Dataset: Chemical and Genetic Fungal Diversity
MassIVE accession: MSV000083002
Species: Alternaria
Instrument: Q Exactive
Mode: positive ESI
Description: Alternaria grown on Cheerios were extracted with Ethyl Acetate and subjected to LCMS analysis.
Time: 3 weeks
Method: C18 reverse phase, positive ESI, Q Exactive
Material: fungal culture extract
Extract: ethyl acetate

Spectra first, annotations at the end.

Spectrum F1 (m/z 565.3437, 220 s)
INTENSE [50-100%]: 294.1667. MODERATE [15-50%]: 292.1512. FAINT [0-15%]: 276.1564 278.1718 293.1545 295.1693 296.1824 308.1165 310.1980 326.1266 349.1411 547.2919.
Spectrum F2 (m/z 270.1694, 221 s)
INTENSE [50-100%]: 153.1269 [C10H17O+]. MODERATE [15-50%]: 86.0598 [C4H8NO+] 95.0853 [C7H11+] 109.1009 [C8H13+] 135.1165 [C10H15+]. FAINT [0-15%]: 57.0336 59.0493 [C3H7O+] 69.0334 69.0698 [C5H9+] 83.0853 [C6H11+] 87.0439 93.0697 104.0703 [C4H10NO2+] 107.0853 [C8H11+] 111.0801 [C7H11O+] 136.1199 149.1321 154.1303 167.1426 [C11H19O+] 181.1218 252.1587 [C14H22NO3+ (H2O lost)] 270.1696 [precursor].
Spectrum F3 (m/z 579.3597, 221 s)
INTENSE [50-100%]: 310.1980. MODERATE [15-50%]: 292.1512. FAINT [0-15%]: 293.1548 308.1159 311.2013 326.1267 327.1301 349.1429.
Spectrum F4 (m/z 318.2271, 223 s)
INTENSE [50-100%]: 86.0598 [C4H8NO+] 104.0703 [C4H10NO2+] 282.2055 [C16H28NO3+ (2 H2O lost)] 300.2159 [C16H30NO4+ (H2O lost)]. MODERATE [15-50%]: 69.0698 [C5H9+] 81.0696 [C6H9+] 85.0646 [C5H9O+] 95.0853 [C7H11+] 109.1009 [C8H13+] 120.0805 [C8H10N+] 121.1008 123.1164 130.0496 [C5H8NO3+] 137.1321 [C10H17+] 151.1477 [C11H19+] 161.1318 [C12H17+] 179.1425 197.1531 [C12H21O2+] 237.1842 [C15H25O2+ (CH7NO3 lost)] 254.1742 [C14H24NO3+ (C2H8O2 lost)] 272.0790 318.2245 [precursor].
Spectrum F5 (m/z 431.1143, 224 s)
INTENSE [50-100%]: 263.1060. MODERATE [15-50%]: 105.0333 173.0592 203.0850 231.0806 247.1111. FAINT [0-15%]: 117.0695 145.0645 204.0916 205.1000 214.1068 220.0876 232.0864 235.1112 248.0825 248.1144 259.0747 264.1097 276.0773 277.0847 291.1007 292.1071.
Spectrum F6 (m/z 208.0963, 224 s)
INTENSE [50-100%]: 101.0594 [C5H9O2+] 108.0440 [C6H6NO+] 180.1013 [C10H14NO2+ (CO lost)]. MODERATE [15-50%]: 55.0544 [C4H7+] 80.0492 [C5H6N+] 83.0489 [C5H7O+] 120.0804 [C8H10N+ (C3H4O3 lost)] 122.0596 [C7H8NO+ (C4H6O2 lost)] 148.0752 [C9H10NO+ (C2H4O2 lost)] 150.0909 [C9H12NO+ (C2H2O2 lost)] 162.0907 [C10H12NO+ (CH2O2 lost)] 208.0961 [precursor]. FAINT [0-15%]: 59.0492 [C3H7O+] 81.0697 [C6H9+] 84.9594 94.0649 [C6H8N+] 109.0474 121.0645 134.0960 [C9H12N+ (C2H2O3 lost)] 149.0593 [C9H9O2+ (C2H5NO lost)] 181.1047 190.0856.
Spectrum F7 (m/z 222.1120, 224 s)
INTENSE [50-100%]: 115.0751 [C6H11O2+]. MODERATE [15-50%]: 55.0544 [C4H7+] 73.0647 [C4H9O+] 93.0697 [C7H9+] 120.0805 [C8H10N+] 122.0598 [C7H8NO+] 162.0909 [C10H12NO+ (C2H4O2 lost)] 177.1264 181.0855 [C10H13O3+ (C2H3N lost)] 194.1172 [C11H16NO2+ (CO lost)] 222.1118 [precursor]. FAINT [0-15%]: 83.0490 [C5H7O+] 95.0853 [C7H11+] 97.0646 [C6H9O+] 111.0438 [C6H7O2+] 119.0489 [C8H7O+] 119.0853 [C9H11+] 121.0645 [C8H9O+] 123.0801 [C8H11O+ (C4H5NO2 lost)] 148.0751 [C9H10NO+ (C3H6O2 lost)] 161.1322 205.0855 [C12H13O3+ (NH3 lost)].
Spectrum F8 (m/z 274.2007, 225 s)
INTENSE [50-100%]: 90.0547 [C3H8NO2+] 167.1426 [C11H19O+] 256.1900 [C14H26NO3+ (H2O lost)]. MODERATE [15-50%]: 69.0698 [C5H9+] 83.0853 [C6H11+] 95.0853 [C7H11+] 107.0852 [C8H11+] 109.1009 [C8H13+] 111.0801 [C7H11O+] 126.0910 149.1320 [C11H17+] 238.1795. FAINT [0-15%]: 57.0700 [C4H9+] 72.0442 86.0962 97.1009 [C7H13+] 121.1009 123.1164 138.1355 196.1691 [C12H22NO+ (C2H6O3 lost)] 257.1932 274.2005 [precursor].
Spectrum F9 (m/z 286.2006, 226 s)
INTENSE [50-100%]: 137.1321 [C10H17+]. MODERATE [15-50%]: 86.0598 [C4H8NO+] 155.1425 [C10H19O+] 286.2004 [precursor]. FAINT [0-15%]: 57.0700 59.0492 81.0696 [C6H9+] 83.0853 85.0645 87.0438 95.0853 [C7H11+] 97.1009 [C7H13+] 104.0703 [C4H10NO2+] 109.1008 138.1354 156.1458 183.1374 [C11H19O2+] 201.1479 [C11H21O3+ (C4H7NO lost)].
Spectrum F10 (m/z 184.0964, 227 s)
INTENSE [50-100%]: 124.0753 [C7H10NO+ (C2H4O2 lost)] 184.0962 [precursor]. MODERATE [15-50%]: 95.0488 [C6H7O+ (C3H7NO2 lost)] 166.0857 [C9H12NO2+ (H2O lost)]. FAINT [0-15%]: 55.0543 57.0700 [C4H9+] 67.0541 [C5H7+] 69.0697 72.0806 [C4H10N+] 81.0696 83.0488 95.0852 100.0754 [C5H10NO+ (C4H4O2 lost)] 109.1008 113.0592 121.1008 125.0593 125.0787 137.1321 138.1356 139.0749 [C8H11O2+ (CH3NO lost)] 167.0697.
Spectrum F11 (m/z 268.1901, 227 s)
INTENSE [50-100%]: 86.0597 [C4H8NO+] 104.0703 [C4H10NO2+]. MODERATE [15-50%]: 69.0698 [C5H9+] 83.0853 [C6H11+] 95.0852 [C7H11+] 107.0852 [C8H11+] 109.1009 [C8H13+] 111.0801 [C7H11O+] 149.1320 [C11H17+] 167.1425 [C11H19O+]. FAINT [0-15%]: 55.0544 [C4H7+] 57.0700 [C4H9+] 81.0696 [C6H9+] 87.0438 [C4H7O2+] 93.0696 97.1009 [C7H13+] 121.1008 123.1164 125.0957 153.1269 [C10H17O+] 200.1277 [C10H18NO3+ (C5H8 lost)] 252.1950.
Spectrum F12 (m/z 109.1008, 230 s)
INTENSE [50-100%]: 67.0542 [C5H7+ (C3H6 lost)] 109.1009 [precursor]. MODERATE [15-50%]: 81.0697 [C6H9+ (C2H4 lost)] 87.0038. FAINT [0-15%]: 53.0388 [C4H5+ (C4H8 lost)] 55.0544 [C4H7+ (C4H6 lost)] 65.0386 68.0575 69.0698 77.9986 79.0540 [C6H7+ (C2H6 lost)] 81.0333 82.0650 82.0727 86.0061 91.0539 92.0492 96.0090 107.0853.
Spectrum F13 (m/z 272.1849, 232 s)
INTENSE [50-100%]: 137.1322 [C10H17+]. MODERATE [15-50%]: 81.0697 [C6H9+] 95.0853 [C7H11+] 125.0958 [C8H13O+] 165.1270 [C11H17O+] 254.1744 [C14H24NO3+ (H2O lost)] 272.1850 [precursor]. FAINT [0-15%]: 57.0701 [C4H9+] 69.0698 [C5H9+] 90.0548 [C3H8NO2+] 97.1010 [C7H13+] 107.0853 [C8H11+] 109.1009 [C8H13+] 111.1166 [C8H15+] 113.0594 [C6H9O2+] 123.0802 [C8H11O+] 123.1165 124.0754 [C7H10NO+] 138.1355 183.1376 [C11H19O2+ (C3H7NO2 lost)] 184.0963 [C9H14NO3+ (C5H12O lost)] 201.1481 [C11H21O3+ (C3H5NO lost)].
Spectrum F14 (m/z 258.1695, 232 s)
INTENSE [50-100%]: 137.1322 [C10H17+]. MODERATE [15-50%]: 58.0653 81.0697 [C6H9+] 95.0853 [C7H11+] 109.1010 [C8H13+] 113.0594 [C6H9O2+] 125.0958 [C8H13O+] 165.1270 [C11H17O+ (C2H7NO3 lost)] 183.1376 [C11H19O2+ (C2H5NO2 lost)] 201.1482 [C11H21O3+ (C2H3NO lost)]. FAINT [0-15%]: 69.0698 [C5H9+] 85.0646 [C5H9O+] 97.1010 [C7H13+] 107.0853 [C8H11+] 111.1165 [C8H15+] 121.1009 123.0801 [C8H11O+] 138.1356 147.1165 [C11H15+] 155.1428 [C10H19O+] 240.1950 258.1702 [precursor].
Spectrum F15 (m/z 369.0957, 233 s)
INTENSE [50-100%]: 323.0903 [C19H15O5+ (CH2O2 lost)] 351.0852 [C20H15O6+ (H2O lost)]. MODERATE [15-50%]: 287.0331 319.0591 [C19H11O5+ (CH6O2 lost)]. FAINT [0-15%]: 259.0382 262.0617 263.0695 276.0407 279.0641 [C17H11O4+ (C3H6O3 lost)] 280.0699 288.0390 290.0567 291.0641 [C18H11O4+ (C2H6O3 lost)] 292.0695 304.0359 308.0669 318.0512 320.0622 324.0938 333.0748 336.0618 352.0885.
Spectrum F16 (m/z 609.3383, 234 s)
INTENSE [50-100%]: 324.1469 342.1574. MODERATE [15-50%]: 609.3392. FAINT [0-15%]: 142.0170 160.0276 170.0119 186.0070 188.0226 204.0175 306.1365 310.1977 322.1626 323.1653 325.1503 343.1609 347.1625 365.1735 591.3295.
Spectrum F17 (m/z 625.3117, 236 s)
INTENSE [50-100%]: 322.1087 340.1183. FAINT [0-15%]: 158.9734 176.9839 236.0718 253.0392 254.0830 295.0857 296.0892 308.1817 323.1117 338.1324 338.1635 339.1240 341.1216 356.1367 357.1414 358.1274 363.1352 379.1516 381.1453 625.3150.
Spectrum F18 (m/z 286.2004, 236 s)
INTENSE [50-100%]: 137.1322 [C10H17+]. MODERATE [15-50%]: 86.0598 [C4H8NO+] 95.0853 [C7H11+] 109.1009 [C8H13+] 165.1270 [C11H17O+] 268.1900 [C15H26NO3+ (H2O lost)] 286.2005 [precursor]. FAINT [0-15%]: 57.0700 [C4H9+] 59.0493 [C3H7O+] 81.0697 [C6H9+] 87.0438 95.0488 97.1010 [C7H13+] 104.0703 [C4H10NO2+] 107.0853 112.0753 123.0802 [C8H11O+] 123.1165 138.1355 152.1064 155.1426 198.1120 [C10H16NO3+ (C5H12O lost)].
Spectrum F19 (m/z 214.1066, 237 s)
INTENSE [50-100%]: 172.0964 [C8H14NO3+ (C2H2O lost)]. MODERATE [15-50%]: 214.1071 [precursor]. FAINT [0-15%]: 57.0701 [C4H9+] 69.0698 [C5H9+] 81.0697 [C6H9+] 83.0853 [C6H11+] 85.0646 [C5H9O+] 86.0962 [C5H12N+] 93.0697 95.0853 [C7H11+] 107.0852 [C8H11+] 109.1009 [C8H13+] 111.0801 [C7H11O+] 112.0755 [C6H10NO+] 121.1009 123.1164 140.0338 149.1320 151.1478 168.1375 173.0999 196.0963 [C10H14NO3+ (H2O lost)].
Spectrum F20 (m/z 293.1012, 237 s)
INTENSE [50-100%]: 257.0801 [C15H13O4+ (2 H2O lost)]. MODERATE [15-50%]: 229.0853 [C14H13O3+ (CH2O2 + H2O lost)] 275.0908 [C15H15O5+ (H2O lost)]. FAINT [0-15%]: 69.0334 [C4H5O+] 81.0697 95.0853 109.1010 137.0594 145.1009 153.1017 163.0862 177.0904 201.0905 [C13H13O2+ (C2H4O4 lost)] 205.1219 211.0750 [C14H11O2+ (CH6O4 lost)] 213.0904 [C14H13O2+ (CH4O4 lost)] 231.1007 [C14H15O3+ (CH2O3 lost)] 233.1168 239.0695 [C15H11O3+ (3 H2O lost)] 258.0836 275.1998 293.1015 [precursor].
Spectrum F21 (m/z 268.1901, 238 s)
INTENSE [50-100%]: 137.1322 [C10H17+] 268.1901 [precursor]. MODERATE [15-50%]: 81.0697 [C6H9+] 86.0598 [C4H8NO+] 95.0853 [C7H11+] 109.1009 [C8H13+] 123.0801 [C8H11O+] 165.1270 [C11H17O+] 198.1120 [C10H16NO3+ (C5H10 lost)]. FAINT [0-15%]: 57.0700 [C4H9+] 69.0698 [C5H9+] 95.0489 [C6H7O+] 104.0703 [C4H10NO2+] 107.0852 [C8H11+] 109.0646 [C7H9O+] 112.0753 [C6H10NO+] 121.1009 123.1165 138.1354 147.1164 [C11H15+] 151.1478 152.1065 [C9H14NO+].
Spectrum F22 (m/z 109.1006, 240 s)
INTENSE [50-100%]: 67.0542 [C5H7+ (C3H6 lost)] 109.1009 [precursor]. MODERATE [15-50%]: 81.0697 [C6H9+ (C2H4 lost)] 87.0038. FAINT [0-15%]: 53.0388 [C4H5+ (C4H8 lost)] 55.0545 [C4H7+ (C4H6 lost)] 65.0386 68.0576 69.0699 77.9986 79.0541 [C6H7+ (C2H6 lost)] 81.0334 82.0651 82.0731 86.0062 91.0540 92.0492 96.0091 107.0853.
Spectrum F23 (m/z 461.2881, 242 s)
INTENSE [50-100%]: 283.1685 [C19H23O2+] 301.1789 [C19H25O3+]. MODERATE [15-50%]: 85.0646 [C5H9O+] 211.1474 [C16H19+] 223.1475 [C17H19+] 237.1632 [C18H21+] 253.1580 [C18H21O+] 255.1737 [C18H23O+] 265.1582 273.1842 [C18H25O2+] 385.2361 [C24H33O4+ (C3H8O2 lost)] 443.2780 [C27H39O5+ (H2O lost)]. FAINT [0-15%]: 81.0697 [C6H9+] 113.0594 [C6H9O2+] 145.1008 [C11H13+] 177.0905 [C11H13O2+] 195.1164 [C15H15+] 210.1396 271.1687 [C18H23O2+] 284.1720 302.1823 461.2893 [precursor].
Spectrum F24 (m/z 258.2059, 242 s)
INTENSE [50-100%]: 183.1375 [C11H19O2+ (C3H9NO lost)]. MODERATE [15-50%]: 58.0653 69.0698 [C5H9+] 81.0697 [C6H9+] 95.0853 [C7H11+] 107.0853 [C8H11+] 109.1009 [C8H13+] 137.1322 [C10H17+] 258.2059 [precursor]. FAINT [0-15%]: 57.0701 [C4H9+] 67.0542 [C5H7+] 69.0334 [C4H5O+] 71.0490 [C4H7O+] 71.0854 [C5H11+] 83.0853 [C6H11+] 85.0646 [C5H9O+] 97.1010 [C7H13+] 109.0646 [C7H9O+] 125.0958 [C8H13O+] 147.1165 [C11H15+] 184.1409 241.1789 [C14H25O3+ (NH3 lost)].
Spectrum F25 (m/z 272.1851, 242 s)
INTENSE [50-100%]: 151.1478 [C11H19+]. MODERATE [15-50%]: 95.0853 [C7H11+] 109.1010 [C8H13+] 137.1322 [C10H17+] 215.1636 [C12H23O3+ (C2H3NO lost)]. FAINT [0-15%]: 69.0698 [C5H9+] 73.0647 [C4H9O+] 81.0697 [C6H9+] 83.0853 [C6H11+] 85.0646 [C5H9O+] 97.1010 [C7H13+] 107.0853 [C8H11+] 111.1166 [C8H15+] 121.1009 123.1165 152.1511 165.1270 [C11H17O+] 169.1583 [C11H21O+] 179.1427 [C12H19O+ (C2H7NO3 lost)] 183.1376 [C11H19O2+ (C3H7NO2 lost)] 254.1745 [C14H24NO3+ (H2O lost)] 272.1852 [precursor].

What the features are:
F1 (565.3437): Not annotated.
F2 (270.1694): The ion is C14H24NO4+.
F3 (579.3597): No annotation.
F4 (318.2271): C16H32NO5+; most likely C16H31NO5 as [M+H]+. No structure assigned. (p = 0.97)
F5 (431.1143): Not annotated.
F6 (208.0963): The ion is C11H14NO3+. (p = 0.99).
Ranked candidates: 5-[2-formyl-5-(hydroxymethyl)pyrrol-1-yl]pentanoic acid, O=Cc1ccc(CO)n1CCCCC(=O)O as [M+H-H2O]+ (in silico), p=0.06 | CC(C)C1C(=O)OCc2ccc(C=O)n21 as [M+H]+, p=0.06 | CC(CC(=O)O)Cn1c(C=O)ccc1CO as [M+H-H2O]+ (in silico), p=0.03 | none of these, p=0.85
F7 (222.1120): The ion is C12H16NO3+.
F8 (274.2007): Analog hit: 3-hydroxyundecanoyl glycine | CCCCCCCCC(O)CC(=O)NCC(=O)O | [M+H]+ | delta +14.0157 | +CH2. Likely C14H27NO4, observed as [M+H]+. Suggests one more CH2 (methylated form or homolog). The scaffold is a hypothesis.
F9 (286.2006): The ion is C15H28NO4+. (p = 1.00)
F10 (184.0964): The ion is C9H14NO3+. (p = 1.00)
F11 (268.1901): The ion is C15H26NO3+.
F12 (109.1008): The ion is C8H13+.
F13 (272.1849): The ion is C14H26NO4+.
F14 (258.1695): The ion is C13H24NO4+. (p = 0.98)
F15 (369.0957): C20H17O7+; most likely C20H16O7 as [M+H]+. No structure assigned.
F16 (609.3383): No confident match or formula.
F17 (625.3117): No annotation.
F18 (286.2004): The ion is C15H28NO4+. (p = 1.00)
F19 (214.1066): The ion is C10H16NO4+.
F20 (293.1012): [M+H]+ of C15H16O6. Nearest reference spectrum Altenuene, COc1cc(O)c2c(c1)C1=CC(O)C(O)CC1(C)OC2=O; the fit is partial, so an isomer is as likely.
F21 (268.1901): The ion is C15H26NO3+.
F22 (109.1006): The ion is C8H13+. (p = 1.00)
F23 (461.2881): The ion is C27H41O6+. (p = 1.00)
F24 (258.2059): The ion is C14H28NO3+. (p = 0.99)
F25 (272.1851): The ion is C14H26NO4+. (p = 1.00)
